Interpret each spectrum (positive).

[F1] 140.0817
- S (over 33%): 98.0712 [C4H8N3+ (C2H2O lost)]	122.0712 [C6H8N3+ (H2O lost)]	140.0816 [C6H10N3O+ (precursor)]
- M (8 to 33%): 56.0497 [C3H6N+ (C3H4N2O lost)]	57.0450 [C2H5N2+ (C4H5NO lost)]	58.0290 [C2H4NO+ (C4H6N2 lost)]	70.0652 [C4H8N+ (C2H2N2O lost)]	95.0603 [C5H7N2+ (CH3NO lost)]	99.0552 [C4H7N2O+ (C2H3N lost)]
- W (up to 8%): 54.0342	55.0545	57.9350	58.0654	59.0606 [C2H7N2+ (C4H3NO lost)]	68.0495 [C4H6N+ (C2H4N2O lost)]	71.0604 [C3H7N2+ (C3H3NO lost)]	72.0807	74.0963	81.0447 [C4H5N2+ (C2H5NO lost)]	81.0699	82.0525	82.0650 [C5H8N+ (CH2N2O lost)]	83.0603	84.0444	84.0807	85.0759	94.0650	97.0762 [C5H9N2+ (HNCO lost)]	98.0961	99.0917	111.0783	112.0757	112.0868 [C5H10N3+ (CO lost)]	116.9715	123.0552 [C6H7N2O+ (NH3 lost)]	123.0917
-> Ion C6H10N3O+, likely [M+H]+ of C6H9N3O; structure open. (p = 0.84). It comes off at 225 s.

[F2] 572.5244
- S (over 33%): 60.0446 [C2H6NO+]	264.2684 [C18H34N+]	282.2789 [C18H36NO+]	554.5137 [C34H68NO4+ (H2O lost)]
- M (8 to 33%): 55.0545 [C4H7+]	56.0498 [C3H6N+]	57.0702 [C4H9+]	67.0543 [C5H7+]	69.0700 [C5H9+]	81.0699 [C6H9+]	82.0651 [C5H8N+]	83.0854 [C6H11+]	86.0600 [C4H8NO+]	93.0698 [C7H9+]	95.0855 [C7H11+]	265.2524 [C18H33O+]	300.2893 [C18H38NO2+]	536.5036 [C34H66NO3+ (2 H2O lost)]
- W (up to 8%): 70.0652	71.0856 [C5H11+]	72.0443	79.0542 [C6H7+]	90.0547	91.0542	97.1011 [C7H13+]	107.0855	109.1011 [C8H13+]	121.1009 [C9H13+]	252.2684 [C17H34N+]	254.2836 [C17H36N+]	270.2789 [C17H36NO+]	272.2583 [C16H34NO2+]	314.2698	318.3009	518.4935 [C34H64NO2+ (3 H2O lost)]	572.5244 [C34H70NO5+ (precursor)]
-> Ion C34H70NO5+, likely [M+H]+ of C34H69NO5; structure open. Class: Sphingolipids. (p = 0.97). It comes off at 225 s.

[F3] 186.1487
- S (over 33%): 56.0498 [C3H6N+ (C7H14O2 lost)]	140.1433 [C9H18N+ (CH2O2 lost)]	154.1225 [C9H16NO+ (CH4O lost)]	162.9926	186.1488 [C10H20NO2+ (precursor)]
- M (8 to 33%): 55.0545 [C4H7+ (C6H13NO2 lost)]	57.0702 [C4H9+ (C6H11NO2 lost)]	62.9293	67.0544 [C5H7+ (C5H13NO2 lost)]	69.0699 [C5H9+ (C5H11NO2 lost)]	70.0652 [C4H8N+ (C6H12O2 lost)]	72.0808 [C4H10N+ (C6H10O2 lost)]	84.0444 [C4H6NO+ (C6H14O lost)]	84.0808 [C5H10N+ (C5H10O2 lost)]	86.0964 [C5H12N+ (C5H8O2 lost)]	91.0542 [C7H7+ (C3H13NO2 lost)]	95.0854 [C7H11+ (C3H9NO2 lost)]	98.0601 [C5H8NO+ (C5H12O lost)]	103.9556	109.1012 [C8H13+ (C2H7NO2 lost)]	110.0712	121.9661	126.0549	138.0550	140.0705	144.0654	144.9820
- W (up to 8%): 59.0607	81.0699 [C6H9+ (C4H11NO2 lost)]	93.0697 [C7H9+ (C3H11NO2 lost)]	96.0442 [C5H6NO+ (C5H14O lost)]	99.0551	119.0857 [C9H11+ (CH9NO2 lost)]	137.0958 [C9H13O+ (CH7NO lost)]	140.1067 [C8H14NO+ (C2H6O lost)]	169.0610
-> Ion formula C10H20NO2+; adduct and structure open. (p = 1.00). It comes off at 223 s.

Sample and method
Source: Mus musculus
Acquired on: Q Exactive
Sample metadata: method: C8 reverse phase, positive mode, Q Exactive ddMS2; distance from anus: 15 cm; time: 12 days post infection; setting: ileum; health: Chagas disease; treatment: Trypanosoma cruzi infection; material: small intestine tissue
Title: Mice GIMap Small-Intestine Positive
Accession: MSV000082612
